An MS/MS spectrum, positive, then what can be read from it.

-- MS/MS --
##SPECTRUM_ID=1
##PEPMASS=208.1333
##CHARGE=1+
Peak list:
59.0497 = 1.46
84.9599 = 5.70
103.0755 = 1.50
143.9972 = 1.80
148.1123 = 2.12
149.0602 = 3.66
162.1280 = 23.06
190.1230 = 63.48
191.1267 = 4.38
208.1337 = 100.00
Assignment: Ion formula probably C12H18NO2+. (p = 0.66). Elutes at 1.4 min.
Peak assignments: 208.1337 precursor | 190.1230 C12H16NO+ (loss of H2O) | 162.1280 C11H16N+ (loss of CH2O2) | 149.0602 C9H9O2+ (loss of C3H9N)

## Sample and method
Source given for the study: environmental samples
MS platform: Q Exactive
Preparation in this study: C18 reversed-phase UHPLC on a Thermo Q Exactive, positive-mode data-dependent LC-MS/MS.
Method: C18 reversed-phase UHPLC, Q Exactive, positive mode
Project: EMP 500 Metabolomics
